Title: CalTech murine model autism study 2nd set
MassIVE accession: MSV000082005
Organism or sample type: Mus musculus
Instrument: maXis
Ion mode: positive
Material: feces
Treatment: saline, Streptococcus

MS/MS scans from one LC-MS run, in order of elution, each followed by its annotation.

spec = Spectrum(SpectrumId=1, ParentMz=520.3399, RtS=415, Charge="1+", peaks=[(520.340, 100, "C26H51NO7P+ (precursor)"), (184.072, 71, "C5H15NO4P+"), (104.107, 20, "C5H14NO+"), (479.313, 9, "C24H48O7P+ (loss of C2H3N)"), (124.999, 7, "C2H6O4P+"), (185.075, 3), (502.329, 3, "C26H49NO6P+ (loss of H2O)"), (258.111, 3, "C15H16NO3+"), (337.272, 3), (480.317, 3), (86.097, 2)])
LPC 18:2, C26H50NO7P, [M+H]+; lysophosphatidylcholine by its class-specific fragments.

spec = Spectrum(SpectrumId=2, ParentMz=273.2409, RtS=419, Charge="1+", peaks=[(237.220, 100, "C16H29O+ (loss of 2 H2O)"), (219.210, 53, "C16H27+ (loss of 3 H2O)"), (255.232, 53, "C16H31O2+ (loss of H2O)"), (125.095, 25, "C8H13O+ (loss of C8H20O2)"), (199.169, 21, "C12H23O2+ (loss of C4H10O)"), (135.117, 20), (97.100, 19, "C7H13+ (loss of C9H20O3)"), (213.181, 18), (238.217, 17), (157.121, 15, "C9H17O2+ (loss of C7H16O)"), (85.102, 15), (256.234, 15), (83.085, 14, "C6H11+ (loss of C10H22O3)"), (97.065, 14, "C6H9O+ (loss of C10H24O2)"), (181.157, 14), (121.100, 14, "C9H13+ (loss of C7H20O3)"), (177.162, 14, "C13H21+ (loss of C3H12O3)"), (167.139, 13)])
Ion C16H33O3+, likely [M+H]+ of C16H32O3; structure open.

spec = Spectrum(SpectrumId=3, ParentMz=454.2924, RtS=422, Charge="1+", peaks=[(313.273, 100, "C19H37O3+ (loss of C2H8NO4P)"), (314.276, 19), (454.292, 11, "C21H45NO7P+ (precursor)")])
lysophosphatidylethanolamine; LPE 16:0; C21H44NO7P; [M+H]+.

spec = Spectrum(SpectrumId=4, ParentMz=398.3259, RtS=422, Charge="1+", peaks=[(398.325, 100, "C23H44NO4+ (precursor)"), (85.028, 31, "C4H5O2+"), (339.252, 6, "C20H35O4+ (loss of C3H9N)"), (161.134, 4), (121.100, 4, "C9H13+"), (175.148, 4, "C13H19+"), (147.112, 3), (396.339, 3), (144.106, 3), (119.087, 3), (135.117, 3, "C10H15+"), (201.163, 3, "C15H21+ (loss of C8H23NO4)"), (203.175, 2), (145.102, 2), (396.306, 2), (396.265, 2), (133.101, 2, "C10H13+"), (215.178, 2, "C16H23+ (loss of C7H21NO4)")])
The ion is C23H44NO4+.

spec = Spectrum(SpectrumId=5, ParentMz=398.3250, RtS=423, Charge="1+", peaks=[(398.326, 100, "C23H44NO4+ (precursor)"), (85.029, 20, "C4H5O2+"), (339.257, 4), (135.115, 2), (163.149, 2), (144.097, 2), (149.133, 2), (396.293, 1), (86.032, 1), (97.102, 1, "C7H13+"), (151.078, 1), (147.115, 1), (396.332, 1), (317.253, 1), (123.116, 1, "C9H15+"), (291.235, 1), (237.178, 1), (137.135, 1)])
The ion is C23H44NO4+. Likely class: Fatty Acyls.

spec = Spectrum(SpectrumId=6, ParentMz=386.3268, RtS=423, Charge="1+", peaks=[(386.326, 100, "C22H44NO4+ (precursor)"), (85.028, 21, "C4H5O2+"), (327.253, 7), (129.090, 7, "C7H13O2+"), (309.012, 6), (384.316, 6), (84.080, 5, "C5H10N+"), (130.086, 5, "C6H12NO2+"), (334.115, 4), (229.201, 3), (369.268, 3), (147.115, 2), (189.125, 2), (83.076, 2), (144.101, 2, "C7H14NO2+"), (135.117, 2), (173.133, 2), (267.224, 2)])
[M+H]+ of CAR 15:0, C22H43NO4 (rule-based lipid annotation).

spec = Spectrum(SpectrumId=7, ParentMz=398.3255, RtS=424, Charge="1+", peaks=[(398.326, 100, "C23H44NO4+ (precursor)"), (85.028, 24, "C4H5O2+"), (339.249, 5), (144.101, 4, "C7H14NO2+"), (95.085, 2, "C7H11+"), (340.261, 2), (86.033, 2), (219.212, 2), (396.317, 1), (396.285, 1), (121.099, 1), (125.097, 1), (318.283, 1), (161.139, 1), (137.128, 1), (273.236, 1), (255.154, 1), (241.136, 1)])
acylcarnitine; CAR 16:1; C23H43NO4; [M+H]+.

spec = Spectrum(SpectrumId=8, ParentMz=386.3252, RtS=425, Charge="1+", peaks=[(386.326, 100, "C22H44NO4+ (precursor)"), (85.028, 20, "C4H5O2+"), (327.249, 8), (129.089, 5), (95.086, 2, "C7H11+"), (203.105, 2), (384.309, 2), (201.161, 2), (144.101, 2, "C7H14NO2+"), (308.999, 2), (147.114, 1), (329.143, 1), (203.139, 1), (205.119, 1), (291.014, 1), (295.233, 1), (225.213, 1), (105.075, 1)])
The ion is C22H44NO4+.

spec = Spectrum(SpectrumId=9, ParentMz=454.2925, RtS=429, Charge="1+", peaks=[(454.292, 100, "C21H45NO7P+ (precursor)"), (313.273, 95, "C19H37O3+ (loss of C2H8NO4P)"), (436.282, 29, "C21H43NO6P+ (loss of H2O)"), (314.276, 17), (282.278, 9, "C18H36NO+ (loss of C3H9O6P)"), (393.240, 7, "C19H38O6P+ (loss of C2H7NO)"), (437.285, 6), (216.062, 5, "C5H15NO6P+"), (155.009, 3)])
Lipid: LPE 16:0 (C21H44NO7P, [M+H]+).

spec = Spectrum(SpectrumId=10, ParentMz=431.3139, RtS=442, Charge="1+", peaks=[(431.315, 100, "C27H43O4+ (precursor)"), (271.204, 79, "C19H27O+ (loss of C8H16O3)"), (253.194, 49, "C19H25+ (loss of C8H18O4)"), (413.303, 41, "C27H41O3+ (loss of H2O)"), (272.207, 15), (157.099, 13), (326.270, 12), (429.263, 12), (414.306, 8), (355.258, 7), (147.116, 6, "C11H15+"), (254.194, 6), (145.059, 6), (251.235, 5, "C17H31O+ (loss of C10H12O3)"), (145.100, 5, "C11H13+"), (159.117, 5, "C12H15+"), (133.099, 5), (273.217, 5)])
Ion C27H43O4+, likely [M+H]+ of C27H42O4; structure open. Likely class: Steroids and steroid derivatives.

spec = Spectrum(SpectrumId=11, ParentMz=480.3081, RtS=447, Charge="1+", peaks=[(480.310, 100), (339.290, 96), (165.091, 27, "C10H13O2+"), (462.299, 25), (425.340, 22), (340.291, 17), (443.354, 16), (308.296, 9), (463.302, 8), (444.350, 7), (205.123, 6), (155.009, 6, "C3H8O5P+"), (426.345, 6), (166.094, 5), (231.136, 4, "C15H19O2+"), (184.072, 4), (309.297, 4), (461.363, 4)])
LPE 18:1, C23H46NO7P, [M+H]+; lysophosphatidylethanolamine by its class-specific fragments. Double-bond position and branching are not determined.

spec = Spectrum(SpectrumId=12, ParentMz=522.3552, RtS=447, Charge="1+", peaks=[(522.354, 100, "C26H53NO7P+ (precursor)"), (184.072, 91, "C5H15NO4P+"), (104.106, 21, "C5H14NO+"), (124.998, 7, "C2H6O4P+"), (504.345, 5, "C26H51NO6P+ (loss of H2O)"), (185.074, 5), (339.290, 4), (86.097, 3), (258.108, 3)])
Level 3: LPC 18:1 | C26H52NO7P | [M+H]+.

spec = Spectrum(SpectrumId=13, ParentMz=438.2973, RtS=448, Charge="1+", peaks=[(438.297, 100, "C21H45NO6P+ (precursor)"), (266.283, 30, "C18H36N+ (loss of C3H9O6P)"), (284.294, 8, "C18H38NO+ (loss of C3H7O5P)"), (267.288, 5), (420.287, 4, "C21H43NO5P+ (loss of H2O)"), (364.261, 3, "C18H39NO4P+ (loss of C3H6O2)"), (155.009, 2), (395.255, 2), (436.336, 1), (198.054, 1), (285.297, 1), (421.289, 1), (142.026, 1, "C2H9NO4P+")])
[M+H]+ of C21H44NO6P. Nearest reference: LPE O-16:1; the fit is partial.

spec = Spectrum(SpectrumId=14, ParentMz=343.2835, RtS=452, Charge="1+", peaks=[(279.231, 100, "C18H31O2+ (loss of C2H8O2)"), (261.221, 34, "C18H29O+ (loss of C2H10O3)"), (81.070, 32, "C6H9+"), (95.085, 29, "C7H11+"), (297.241, 22, "C18H33O3+ (loss of C2H6O)"), (109.100, 21, "C8H13+"), (280.235, 21), (343.283, 19, "C20H39O4+ (precursor)"), (325.273, 17, "C20H37O3+ (loss of H2O)"), (123.115, 15, "C9H15+"), (243.209, 12, "C18H27+ (loss of C2H12O4)"), (121.101, 11, "C9H13+"), (201.145, 11), (173.130, 11), (135.116, 11, "C10H15+"), (137.131, 9, "C10H17+"), (165.126, 9, "C11H17O+ (loss of C9H22O3)"), (133.099, 8)])
The ion is C20H39O4+.

spec = Spectrum(SpectrumId=15, ParentMz=360.3098, RtS=452, Charge="1+", peaks=[(279.231, 100, "C18H31O2+ (loss of C2H11NO2)"), (325.272, 49, "C20H37O3+ (loss of H2O + NH3)"), (261.219, 43), (343.286, 24), (95.085, 24, "C7H11+"), (307.262, 23, "C20H35O2+ (loss of 2 H2O + NH3)"), (297.240, 23, "C18H33O3+ (loss of C2H9NO)"), (135.115, 21, "C10H15+"), (81.071, 20), (280.235, 19), (123.115, 18), (109.101, 17, "C8H13+"), (326.276, 15), (201.147, 15, "C11H21O3+ (loss of C9H21NO)"), (185.152, 12), (161.129, 12), (243.210, 11, "C18H27+ (loss of C2H15NO4)"), (121.101, 10, "C9H13+")])
Ion C20H42NO4+, likely [M+NH4]+ of C20H38O4; structure open.

spec = Spectrum(SpectrumId=16, ParentMz=343.2836, RtS=453, Charge="1+", peaks=[(279.232, 100, "C18H31O2+ (loss of C2H8O2)"), (261.221, 33, "C18H29O+ (loss of C2H10O3)"), (95.085, 23, "C7H11+"), (280.235, 22), (297.242, 21, "C18H33O3+ (loss of C2H6O)"), (325.273, 21, "C20H37O3+ (loss of H2O)"), (343.283, 17, "C20H39O4+ (precursor)"), (109.100, 17, "C8H13+"), (81.070, 17, "C6H9+"), (123.116, 14, "C9H15+"), (243.209, 11, "C18H27+ (loss of C2H12O4)"), (201.148, 10, "C11H21O3+ (loss of C9H18O)"), (137.132, 10, "C10H17+"), (121.101, 10, "C9H13+"), (135.116, 8, "C10H15+"), (307.263, 8, "C20H35O2+ (loss of 2 H2O)"), (179.141, 7, "C12H19O+ (loss of C8H20O3)"), (161.131, 7, "C12H17+ (loss of C8H22O4)")])
The ion is C20H39O4+.

spec = Spectrum(SpectrumId=17, ParentMz=360.3104, RtS=453, Charge="1+", peaks=[(279.231, 100, "C18H31O2+ (loss of C2H11NO2)"), (325.273, 53, "C20H37O3+ (loss of H2O + NH3)"), (261.219, 35, "C18H29O+ (loss of C2H13NO3)"), (109.101, 30, "C8H13+"), (297.239, 29), (95.085, 22, "C7H11+"), (343.285, 21), (147.116, 19, "C11H15+"), (123.115, 18, "C9H15+"), (81.069, 18, "C6H9+"), (280.234, 18), (121.101, 17, "C9H13+"), (201.150, 17), (307.262, 16, "C20H35O2+ (loss of 2 H2O + NH3)"), (161.133, 15), (243.209, 15, "C18H27+ (loss of C2H15NO4)"), (149.131, 13), (135.118, 12)])
Ion C20H42NO4+, likely [M+NH4]+ of C20H38O4; structure open.

spec = Spectrum(SpectrumId=18, ParentMz=360.3097, RtS=455, Charge="1+", peaks=[(279.230, 100, "C18H31O2+ (loss of C2H11NO2)"), (325.273, 34, "C20H37O3+ (loss of H2O + NH3)"), (261.222, 30), (297.242, 23, "C18H33O3+ (loss of C2H9NO)"), (81.070, 19, "C6H9+"), (95.086, 18, "C7H11+"), (109.101, 17, "C8H13+"), (243.210, 15, "C18H27+ (loss of C2H15NO4)"), (280.233, 14), (307.261, 14, "C20H35O2+ (loss of 2 H2O + NH3)"), (343.286, 13), (201.148, 13, "C11H21O3+ (loss of C9H21NO)"), (135.114, 12), (161.132, 11, "C12H17+ (loss of C8H25NO4)"), (121.099, 10), (165.128, 8), (151.111, 8, "C10H15O+"), (179.140, 8)])
Ion C20H42NO4+, likely [M+NH4]+ of C20H38O4; structure open. Likely class: Fatty Acyls.

spec = Spectrum(SpectrumId=19, ParentMz=464.3130, RtS=458, Charge="1+", peaks=[(464.313, 100, "C23H47NO6P+ (precursor)"), (292.299, 24, "C20H38N+ (loss of C3H9O6P)"), (310.309, 9, "C20H40NO+ (loss of C3H7O5P)"), (446.303, 5), (293.302, 5), (327.286, 4), (173.020, 3, "C3H10O6P+"), (155.009, 3, "C3H8O5P+"), (390.276, 3, "C20H41NO4P+ (loss of C3H6O2)"), (311.311, 2), (142.025, 2, "C2H9NO4P+"), (447.303, 2), (198.050, 1), (409.353, 1), (421.274, 1), (313.274, 1), (296.292, 1, "C19H38NO+ (loss of C4H9O5P)"), (443.346, 1)])
Ion C23H47NO6P+, likely [M+H]+ of C23H46NO6P; structure open. Likely class: Glycerophospholipids.
Candidates for C23H46NO6P [M+H]+, with the chance of each: CCCCCC=CCC=CCCCCCCCCNCCOP(=O)(O)OCC(O)CO (in silico), p=14% | not listed, p=86%

spec = Spectrum(SpectrumId=20, ParentMz=441.3360, RtS=458, Charge="1+", peaks=[(441.334, 100, "C29H45O3+ (precursor)"), (423.326, 74, "C29H43O2+ (loss of H2O)"), (177.163, 71, "C13H21+"), (203.180, 48), (201.163, 39, "C15H21+"), (145.101, 31, "C11H13+"), (191.179, 31, "C14H23+"), (247.169, 30, "C16H23O2+ (loss of C13H22O)"), (173.133, 27, "C13H17+"), (187.147, 27, "C14H19+"), (233.155, 27), (119.084, 25, "C9H11+"), (439.355, 24), (121.100, 24, "C9H13+"), (149.130, 23), (135.116, 23, "C10H15+"), (189.163, 23, "C14H21+"), (123.118, 22)])
The ion is C29H45O3+.
